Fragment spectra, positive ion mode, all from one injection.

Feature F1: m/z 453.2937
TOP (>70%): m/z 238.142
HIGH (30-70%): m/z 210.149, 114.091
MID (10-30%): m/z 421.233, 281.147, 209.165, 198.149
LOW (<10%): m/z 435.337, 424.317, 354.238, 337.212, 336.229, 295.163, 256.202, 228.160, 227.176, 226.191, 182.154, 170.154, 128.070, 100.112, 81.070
Ion C22H42N2NaO6+, likely [2M+Na]+ of C11H21NO3; structure open. Likely class: Fatty Acyls. Another ion of the same compound would help confirm this. It comes off at 5.8 min.
Assigned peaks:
m/z 100.112 C6H14N+
m/z 114.091 C6H12NO+
m/z 128.070 C6H10NO2+
m/z 170.154 C10H20NO+
m/z 182.154 C11H20NO+
m/z 198.149 C11H20NO2+
m/z 209.165 C12H21N2O+
m/z 210.149 C12H20NO2+
m/z 227.176 C12H23N2O2+
m/z 228.160 C12H22NO3+
m/z 238.142 C11H21NNaO3+
m/z 281.147 C12H22N2NaO4+
m/z 295.163 C13H24N2NaO4+

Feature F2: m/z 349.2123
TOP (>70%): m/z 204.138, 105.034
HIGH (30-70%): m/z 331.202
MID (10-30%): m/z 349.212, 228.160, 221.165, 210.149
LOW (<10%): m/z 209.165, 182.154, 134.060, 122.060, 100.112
Ion C19H29N2O4+, likely [M+H]+ of C19H28N2O4; structure open. It comes off at 6.1 min.
Assigned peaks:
m/z 100.112 C6H14N+
m/z 105.034 C7H5O+
m/z 134.060 C8H8NO+
m/z 182.154 C11H20NO+
m/z 204.138 C13H18NO+
m/z 209.165 C12H21N2O+
m/z 210.149 C12H20NO2+
m/z 221.165 C13H21N2O+
m/z 228.160 C12H22NO3+
m/z 331.202 C19H27N2O3+ (H2O lost)
m/z 349.212 precursor
Structure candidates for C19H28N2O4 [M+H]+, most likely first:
0.15 O=C(O)CCCCC(=O)NCCCCCCNC(=O)c1ccccc1 (in silico)
0.85 none of these

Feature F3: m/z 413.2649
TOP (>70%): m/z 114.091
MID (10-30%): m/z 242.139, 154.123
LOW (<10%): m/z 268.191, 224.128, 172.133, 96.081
Ion C21H37N2O6+; neutral C21H36N2O6, RDBE 5; structure open. It comes off at 6.1 min.
Assigned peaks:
m/z 114.091 C6H12NO+
m/z 154.123 C9H16NO+
m/z 172.133 C9H18NO2+
m/z 224.128 C12H18NO3+
m/z 242.139 C12H20NO4+
m/z 268.191 C15H26NO3+

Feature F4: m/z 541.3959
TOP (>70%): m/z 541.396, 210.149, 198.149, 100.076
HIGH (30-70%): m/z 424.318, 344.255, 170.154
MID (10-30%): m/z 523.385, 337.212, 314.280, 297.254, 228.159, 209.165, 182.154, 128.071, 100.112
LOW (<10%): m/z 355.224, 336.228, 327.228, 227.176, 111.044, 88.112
Ion C28H53N4O6+, likely [M+H]+ of C28H52N4O6; structure open. It comes off at 6.3 min.
Assigned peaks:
m/z 88.112 C5H14N+
m/z 100.076 C5H10NO+
m/z 100.112 C6H14N+
m/z 111.044 C6H7O2+
m/z 128.071 C6H10NO2+
m/z 170.154 C10H20NO+
m/z 182.154 C11H20NO+
m/z 198.149 C11H20NO2+
m/z 209.165 C12H21N2O+
m/z 210.149 C12H20NO2+
m/z 227.176 C12H23N2O2+
m/z 228.159 C12H22NO3+
m/z 297.254 C17H33N2O2+
m/z 314.280 C17H36N3O2+
m/z 327.228 C17H31N2O4+
m/z 336.228 C18H30N3O3+
m/z 337.212 C18H29N2O4+
m/z 344.255 C17H34N3O4+
m/z 355.224 C18H31N2O5+
m/z 424.318 C23H42N3O4+
m/z 523.385 C28H51N4O5+ (H2O lost)
m/z 541.396 precursor

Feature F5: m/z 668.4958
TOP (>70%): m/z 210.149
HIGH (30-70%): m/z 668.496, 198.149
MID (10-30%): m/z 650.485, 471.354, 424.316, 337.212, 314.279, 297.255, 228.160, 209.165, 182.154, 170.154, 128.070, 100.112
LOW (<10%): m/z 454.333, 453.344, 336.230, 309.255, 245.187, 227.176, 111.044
Ion C35H66N5O7+, likely [M+H]+ of C35H65N5O7; structure open. Likely class: Fatty Acyls. It comes off at 6.8 min.
Assigned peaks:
m/z 100.112 C6H14N+
m/z 111.044 C6H7O2+
m/z 128.070 C6H10NO2+
m/z 170.154 C10H20NO+
m/z 182.154 C11H20NO+
m/z 198.149 C11H20NO2+
m/z 209.165 C12H21N2O+
m/z 210.149 C12H20NO2+
m/z 227.176 C12H23N2O2+
m/z 228.160 C12H22NO3+
m/z 245.187 C12H25N2O3+
m/z 297.255 C17H33N2O2+
m/z 314.279 C17H36N3O2+
m/z 337.212 C18H29N2O4+
m/z 424.316 C23H42N3O4+
m/z 453.344 C24H45N4O4+
m/z 471.354 C24H47N4O5+
m/z 650.485 C35H64N5O6+ (H2O lost)
m/z 668.496 precursor

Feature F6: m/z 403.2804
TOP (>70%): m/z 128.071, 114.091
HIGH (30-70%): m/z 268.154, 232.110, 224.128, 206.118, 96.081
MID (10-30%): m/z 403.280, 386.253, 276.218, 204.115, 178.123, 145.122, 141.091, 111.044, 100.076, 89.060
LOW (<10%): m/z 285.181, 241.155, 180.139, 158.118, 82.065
Ion C20H39N2O6+, likely [M+H]+ of C20H38N2O6; structure open. It comes off at 7.0 min.
Assigned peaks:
m/z 89.060 C4H9O2+
m/z 96.081 C6H10N+
m/z 100.076 C5H10NO+
m/z 111.044 C6H7O2+
m/z 114.091 C6H12NO+
m/z 128.071 C6H10NO2+
m/z 141.091 C8H13O2+
m/z 145.122 C8H17O2+
m/z 158.118 C8H16NO2+
m/z 178.123 C11H16NO+
m/z 180.139 C11H18NO+
m/z 204.115 C13H16O2+•
m/z 206.118 C12H16NO2+
m/z 241.155 C12H21N2O3+
m/z 276.218 C14H30NO4+
m/z 285.181 C14H25N2O4+
m/z 386.253 C20H36NO6+ (NH3 lost)
m/z 403.280 precursor

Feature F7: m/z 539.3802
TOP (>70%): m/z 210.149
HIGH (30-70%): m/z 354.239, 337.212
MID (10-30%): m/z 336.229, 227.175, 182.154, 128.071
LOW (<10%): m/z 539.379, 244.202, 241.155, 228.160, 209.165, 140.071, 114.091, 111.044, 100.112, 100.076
Ion formula C28H51N4O6+; adduct and structure open. It comes off at 7.0 min.
Assigned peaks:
m/z 100.076 C5H10NO+
m/z 100.112 C6H14N+
m/z 111.044 C6H7O2+
m/z 114.091 C6H12NO+
m/z 128.071 C6H10NO2+
m/z 140.071 C7H10NO2+
m/z 182.154 C11H20NO+
m/z 209.165 C12H21N2O+
m/z 210.149 C12H20NO2+
m/z 227.175 C12H23N2O2+
m/z 228.160 C12H22NO3+
m/z 241.155 C12H21N2O3+
m/z 337.212 C18H29N2O4+
m/z 354.239 C18H32N3O4+
m/z 539.379 precursor

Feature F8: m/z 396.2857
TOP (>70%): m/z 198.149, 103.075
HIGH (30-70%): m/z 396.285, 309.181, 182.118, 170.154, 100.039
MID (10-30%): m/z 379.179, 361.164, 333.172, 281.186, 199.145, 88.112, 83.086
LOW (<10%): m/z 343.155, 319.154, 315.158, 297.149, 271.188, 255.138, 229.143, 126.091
Best formula C21H37N3O4 as [M+H]+; not identified further. It comes off at 7.0 min.
Assigned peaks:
m/z 83.086 C6H11+
m/z 88.112 C5H14N+
m/z 100.039 C4H6NO2+
m/z 103.075 C5H11O2+
m/z 126.091 C7H12NO+
m/z 170.154 C10H20NO+
m/z 182.118 C10H16NO2+
m/z 198.149 C11H20NO2+
m/z 199.145 C10H19N2O2+
m/z 229.143 C12H21O4+
m/z 281.186 C15H25N2O3+
m/z 309.181 C16H25N2O4+ (C5H13N lost)
m/z 396.285 precursor

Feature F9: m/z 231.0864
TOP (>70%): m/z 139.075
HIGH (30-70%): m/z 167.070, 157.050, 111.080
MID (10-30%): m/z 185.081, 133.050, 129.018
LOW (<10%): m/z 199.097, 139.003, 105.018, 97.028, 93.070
Ion formula C10H15O6+; adduct and structure open. It comes off at 7.0 min.
Assigned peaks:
m/z 105.018 C3H5O4+
m/z 111.080 C7H11O+
m/z 129.018 C5H5O4+
m/z 133.050 C5H9O4+ (C5H6O2 lost)
m/z 139.075 C8H11O2+ (C2H4O4 lost)
m/z 157.050 C7H9O4+ (C3H6O2 lost)
m/z 167.070 C9H11O3+ (CH2O2 + H2O lost)
m/z 185.081 C9H13O4+ (CH2O2 lost)
Structure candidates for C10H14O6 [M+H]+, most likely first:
0.09 diethyl 2,5-dioxohexanedioate, CCOC(=O)C(=O)CCC(=O)C(=O)OCC
0.09 CCOC(=O)CC(=O)CC(=O)C(=O)OCC (in silico)
0.82 none of these

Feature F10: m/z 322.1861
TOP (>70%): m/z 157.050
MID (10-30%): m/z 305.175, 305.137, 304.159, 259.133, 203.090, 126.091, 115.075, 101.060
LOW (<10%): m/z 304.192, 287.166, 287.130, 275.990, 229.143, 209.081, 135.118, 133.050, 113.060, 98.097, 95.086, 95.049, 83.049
Ion formula C14H28NO7+; adduct and structure open. It comes off at 7.1 min.
Assigned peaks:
m/z 83.049 C5H7O+
m/z 95.049 C6H7O+
m/z 95.086 C7H11+
m/z 101.060 C5H9O2+
m/z 113.060 C6H9O2+
m/z 115.075 C6H11O2+
m/z 133.050 C5H9O4+
m/z 135.118 C10H15+
m/z 157.050 C7H9O4+
m/z 209.081 C11H13O4+
m/z 229.143 C12H21O4+ (C2H7NO3 lost)

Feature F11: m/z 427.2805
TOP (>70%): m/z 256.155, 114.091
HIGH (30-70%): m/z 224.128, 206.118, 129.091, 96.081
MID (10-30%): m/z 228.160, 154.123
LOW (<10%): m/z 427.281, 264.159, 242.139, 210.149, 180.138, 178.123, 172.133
Ion C22H39N2O6+, likely [M+H]+ of C22H38N2O6; structure open. Likely class: Carboxylic acids and derivatives. It comes off at 7.1 min.
Assigned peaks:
m/z 96.081 C6H10N+
m/z 114.091 C6H12NO+
m/z 129.091 C7H13O2+
m/z 154.123 C9H16NO+
m/z 172.133 C9H18NO2+
m/z 178.123 C11H16NO+
m/z 180.138 C11H18NO+
m/z 206.118 C12H16NO2+
m/z 224.128 C12H18NO3+
m/z 228.160 C12H22NO3+
m/z 256.155 C13H22NO4+
m/z 427.281 precursor

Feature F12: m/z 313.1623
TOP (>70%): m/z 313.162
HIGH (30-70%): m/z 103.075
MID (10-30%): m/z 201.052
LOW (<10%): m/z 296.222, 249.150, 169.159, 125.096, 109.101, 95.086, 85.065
Ion C14H26NaO6+, likely [M+Na]+ of C14H26O6; structure open. Another ion of the same compound would help confirm this. It comes off at 7.1 min.
Assigned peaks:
m/z 95.086 C7H11+
m/z 103.075 C5H11O2+
m/z 169.159 C11H21O+
m/z 313.162 precursor

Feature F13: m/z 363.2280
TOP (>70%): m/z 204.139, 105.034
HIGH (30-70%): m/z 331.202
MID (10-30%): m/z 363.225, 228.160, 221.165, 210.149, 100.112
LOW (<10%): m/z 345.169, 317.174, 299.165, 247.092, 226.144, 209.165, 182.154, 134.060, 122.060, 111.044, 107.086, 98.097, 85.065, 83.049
Ion C20H31N2O4+, likely [M+H]+ of C20H30N2O4; structure open. Likely class: Benzene and substituted derivatives. It comes off at 7.2 min.
Assigned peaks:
m/z 100.112 C6H14N+
m/z 105.034 C7H5O+
m/z 107.086 C8H11+
m/z 111.044 C6H7O2+
m/z 134.060 C8H8NO+
m/z 182.154 C11H20NO+
m/z 204.139 C13H18NO+
m/z 209.165 C12H21N2O+
m/z 210.149 C12H20NO2+
m/z 221.165 C13H21N2O+
m/z 226.144 C12H20NO3+
m/z 228.160 C12H22NO3+
m/z 299.165 C19H23O3+ (CH8N2O lost)
m/z 331.202 C19H27N2O3+ (CH4O lost)
m/z 363.225 precursor

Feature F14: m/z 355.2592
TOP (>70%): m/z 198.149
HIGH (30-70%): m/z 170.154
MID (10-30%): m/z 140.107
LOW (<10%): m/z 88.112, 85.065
Ion C19H35N2O4+, likely [M+H]+ of C19H34N2O4; structure open. It comes off at 7.2 min.
Assigned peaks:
m/z 88.112 C5H14N+
m/z 140.107 C8H14NO+
m/z 170.154 C10H20NO+
m/z 198.149 C11H20NO2+

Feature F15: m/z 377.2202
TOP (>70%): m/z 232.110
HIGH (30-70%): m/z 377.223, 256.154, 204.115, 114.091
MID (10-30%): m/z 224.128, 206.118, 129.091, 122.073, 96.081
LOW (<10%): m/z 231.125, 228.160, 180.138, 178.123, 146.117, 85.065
Best formula C17H33N2O5P as [M+H]+; not identified further. It comes off at 7.3 min.
Assigned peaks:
m/z 96.081 C6H10N+
m/z 114.091 C6H12NO+
m/z 129.091 C7H13O2+
m/z 146.117 C7H16NO2+
m/z 178.123 C11H16NO+
m/z 206.118 C12H16NO2+
m/z 232.110 C10H19NO3P+
m/z 377.223 precursor

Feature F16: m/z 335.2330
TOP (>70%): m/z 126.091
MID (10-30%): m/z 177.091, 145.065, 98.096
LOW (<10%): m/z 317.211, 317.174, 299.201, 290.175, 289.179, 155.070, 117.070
Ion formula C19H31N2O3+; adduct and structure open. It comes off at 7.9 min.
Assigned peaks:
m/z 98.096 C6H12N+
m/z 126.091 C7H12NO+
m/z 145.065 C10H9O+
m/z 155.070 C8H11O3+
m/z 177.091 C11H13O2+
m/z 290.175 C17H24NO3+ (C2H7N lost)

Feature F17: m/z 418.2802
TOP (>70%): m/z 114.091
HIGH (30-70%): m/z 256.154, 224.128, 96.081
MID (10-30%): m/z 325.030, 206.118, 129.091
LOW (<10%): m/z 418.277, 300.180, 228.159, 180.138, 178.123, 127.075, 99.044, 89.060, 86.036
Ion C21H40NO7+, likely [M+H]+ of C21H39NO7; structure open. It comes off at 8.9 min.
Assigned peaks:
m/z 89.060 C4H9O2+
m/z 96.081 C6H10N+
m/z 114.091 C6H12NO+
m/z 129.091 C7H13O2+
m/z 178.123 C11H16NO+
m/z 180.138 C11H18NO+
m/z 206.118 C12H16NO2+
m/z 224.128 C12H18NO3+
m/z 228.159 C12H22NO3+
m/z 256.154 C13H22NO4+
m/z 300.180 C15H26NO5+
m/z 418.277 precursor

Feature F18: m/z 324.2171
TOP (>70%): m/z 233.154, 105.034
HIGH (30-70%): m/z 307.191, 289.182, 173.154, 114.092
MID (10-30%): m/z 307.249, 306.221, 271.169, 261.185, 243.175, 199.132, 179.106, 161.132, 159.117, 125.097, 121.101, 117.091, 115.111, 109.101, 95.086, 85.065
Ion formula C18H30NO4+; adduct and structure open. It comes off at 9.3 min.
Assigned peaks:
m/z 85.065 C5H9O+
m/z 95.086 C7H11+
m/z 105.034 C7H5O+
m/z 109.101 C8H13+
m/z 115.111 C7H15O+
m/z 117.091 C6H13O2+
m/z 121.101 C9H13+
m/z 125.097 C8H13O+
m/z 159.117 C12H15+
m/z 161.132 C12H17+
m/z 173.154 C10H21O2+
m/z 179.106 C11H15O2+
m/z 199.132 C11H19O3+
m/z 233.154 C15H21O2+ (C3H9NO2 lost)
m/z 243.175 C17H23O+ (CH7NO3 lost)
m/z 261.185 C17H25O2+ (CH5NO2 lost)
m/z 271.169 C18H23O2+ (2 H2O + NH3 lost)
m/z 307.191 C18H27O4+ (NH3 lost)

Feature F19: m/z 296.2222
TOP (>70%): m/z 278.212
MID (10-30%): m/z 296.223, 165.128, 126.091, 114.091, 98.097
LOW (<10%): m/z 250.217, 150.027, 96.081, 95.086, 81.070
Ion formula C17H30NO3+; adduct and structure open. It comes off at 9.4 min.
Assigned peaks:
m/z 81.070 C6H9+
m/z 95.086 C7H11+
m/z 96.081 C6H10N+
m/z 98.097 C6H12N+
m/z 114.091 C6H12NO+
m/z 126.091 C7H12NO+
m/z 165.128 C11H17O+
m/z 250.217 C16H28NO+ (CH2O2 lost)
m/z 278.212 C17H28NO2+ (H2O lost)
m/z 296.223 precursor

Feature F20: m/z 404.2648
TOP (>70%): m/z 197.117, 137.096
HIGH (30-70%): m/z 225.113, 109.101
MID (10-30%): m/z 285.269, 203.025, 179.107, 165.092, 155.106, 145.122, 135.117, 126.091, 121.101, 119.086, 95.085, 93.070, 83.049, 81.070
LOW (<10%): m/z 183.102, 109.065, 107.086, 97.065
Ion C20H38NO7+, likely [M+NH4]+ of C20H34O7; structure open. It comes off at 10.1 min.
Assigned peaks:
m/z 81.070 C6H9+
m/z 83.049 C5H7O+
m/z 93.070 C7H9+
m/z 95.085 C7H11+
m/z 97.065 C6H9O+
m/z 107.086 C8H11+
m/z 109.065 C7H9O+
m/z 109.101 C8H13+
m/z 119.086 C9H11+
m/z 121.101 C9H13+
m/z 135.117 C10H15+
m/z 137.096 C9H13O+
m/z 145.122 C8H17O2+
m/z 155.106 C9H15O2+
m/z 165.092 C10H13O2+
m/z 179.107 C11H15O2+
m/z 183.102 C10H15O3+
m/z 197.117 C11H17O3+

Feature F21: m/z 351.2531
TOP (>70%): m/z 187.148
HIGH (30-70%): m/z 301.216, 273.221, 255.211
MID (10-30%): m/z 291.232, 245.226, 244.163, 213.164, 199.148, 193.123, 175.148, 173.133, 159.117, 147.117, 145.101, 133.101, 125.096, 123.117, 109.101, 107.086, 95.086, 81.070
Ion C21H35O4+, likely [M+H]+ of C21H34O4; structure open. Likely class: Prenol lipids. It comes off at 10.1 min.
Assigned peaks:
m/z 81.070 C6H9+
m/z 95.086 C7H11+
m/z 107.086 C8H11+
m/z 109.101 C8H13+
m/z 123.117 C9H15+
m/z 125.096 C8H13O+
m/z 133.101 C10H13+
m/z 145.101 C11H13+
m/z 147.117 C11H15+
m/z 159.117 C12H15+
m/z 173.133 C13H17+
m/z 175.148 C13H19+
m/z 187.148 C14H19+
m/z 193.123 C12H17O2+
m/z 245.226 C18H29+
m/z 255.211 C19H27+ (C2H8O4 lost)
m/z 273.221 C19H29O+ (C2H6O3 lost)
m/z 291.232 C19H31O2+ (C2H4O2 lost)
m/z 301.216 C20H29O2+ (CH6O2 lost)

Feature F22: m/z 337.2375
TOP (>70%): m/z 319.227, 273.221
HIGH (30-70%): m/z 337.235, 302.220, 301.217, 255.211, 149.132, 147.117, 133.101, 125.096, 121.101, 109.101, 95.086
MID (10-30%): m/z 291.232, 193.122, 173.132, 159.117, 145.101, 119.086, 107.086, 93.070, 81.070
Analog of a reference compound (C=CC1(C)CC(O)C2(CCC3C(C)(C(=O)O)CCCC3(C)C2=O)C1); mass difference +2.0157, +H2. Formula C20H32O4, [M+H]+. The formula is firmer than the structure. It comes off at 10.2 min.
Assigned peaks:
m/z 107.086 C8H11+
m/z 109.101 C8H13+
m/z 119.086 C9H11+
m/z 121.101 C9H13+
m/z 125.096 C8H13O+
m/z 133.101 C10H13+
m/z 145.101 C11H13+
m/z 147.117 C11H15+
m/z 149.132 C11H17+
m/z 159.117 C12H15+
m/z 173.132 C13H17+
m/z 193.122 C12H17O2+
m/z 255.211 C19H27+ (CH6O4 lost)
m/z 273.221 C19H29O+ (CH2O2 + H2O lost)
m/z 291.232 C19H31O2+ (CH2O2 lost)
m/z 301.217 C20H29O2+ (2 H2O lost)
m/z 319.227 C20H31O3+ (H2O lost)
m/z 337.235 precursor

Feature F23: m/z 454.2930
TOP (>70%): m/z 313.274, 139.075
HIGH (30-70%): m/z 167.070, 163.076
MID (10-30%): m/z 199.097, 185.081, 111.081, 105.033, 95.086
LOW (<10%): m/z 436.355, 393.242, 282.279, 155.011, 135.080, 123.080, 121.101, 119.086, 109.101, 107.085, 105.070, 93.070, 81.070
[M+H]+ of LPE 16:0, C21H44NO7P (rule-based lipid annotation). It comes off at 10.3 min.
Assigned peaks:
m/z 81.070 C6H9+
m/z 93.070 C7H9+
m/z 95.086 C7H11+
m/z 105.033 C7H5O+
m/z 105.070 C8H9+
m/z 107.085 C8H11+
m/z 109.101 C8H13+
m/z 111.081 C7H11O+
m/z 119.086 C9H11+
m/z 121.101 C9H13+
m/z 123.080 C8H11O+
m/z 135.080 C9H11O+
m/z 139.075 C8H11O2+
m/z 155.011 C3H8O5P+
m/z 163.076 C10H11O2+
m/z 167.070 C9H11O3+
m/z 185.081 C9H13O4+
m/z 199.097 C10H15O4+
m/z 282.279 C18H36NO+
m/z 313.274 C19H37O3+

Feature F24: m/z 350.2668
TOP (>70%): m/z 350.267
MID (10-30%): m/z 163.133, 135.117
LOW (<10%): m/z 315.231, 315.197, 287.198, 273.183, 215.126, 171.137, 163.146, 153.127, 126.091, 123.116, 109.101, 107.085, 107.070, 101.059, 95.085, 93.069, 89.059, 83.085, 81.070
Ion formula C19H37NNaO3+; adduct and structure open. Another ion of the same compound would help confirm this. It comes off at 10.3 min.
Assigned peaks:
m/z 81.070 C6H9+
m/z 83.085 C6H11+
m/z 93.069 C7H9+
m/z 95.085 C7H11+
m/z 101.059 C5H9O2+
m/z 107.070 C4H11O3+
m/z 107.085 C8H11+
m/z 109.101 C8H13+
m/z 123.116 C9H15+
m/z 126.091 C7H12NO+
m/z 135.117 C10H15+
m/z 153.127 C10H17O+
m/z 163.133 C8H19O3+
m/z 171.137 C10H19O2+
m/z 350.267 precursor

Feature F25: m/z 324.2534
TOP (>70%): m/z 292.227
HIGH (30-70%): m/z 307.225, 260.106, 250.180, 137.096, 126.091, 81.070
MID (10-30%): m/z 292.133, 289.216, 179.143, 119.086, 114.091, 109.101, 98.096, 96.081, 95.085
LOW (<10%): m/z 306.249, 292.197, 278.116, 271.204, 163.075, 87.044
Ion formula C19H34NO3+; adduct and structure open. It comes off at 10.6 min.
Assigned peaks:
m/z 81.070 C6H9+
m/z 87.044 C4H7O2+
m/z 95.085 C7H11+
m/z 96.081 C6H10N+
m/z 98.096 C6H12N+
m/z 109.101 C8H13+
m/z 114.091 C6H12NO+
m/z 119.086 C9H11+
m/z 126.091 C7H12NO+
m/z 137.096 C9H13O+
m/z 163.075 C10H11O2+
m/z 179.143 C12H19O+
m/z 250.180 C15H24NO2+ (C4H10O lost)
m/z 289.216 C19H29O2+ (H2O + NH3 lost)
m/z 292.227 C18H30NO2+ (CH4O lost)

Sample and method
Source given for the study: environmental samples
Instrument: Q Exactive
Run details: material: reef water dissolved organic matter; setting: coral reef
Data set: Moorea2021 Diel PearlJam Recharge
Accession: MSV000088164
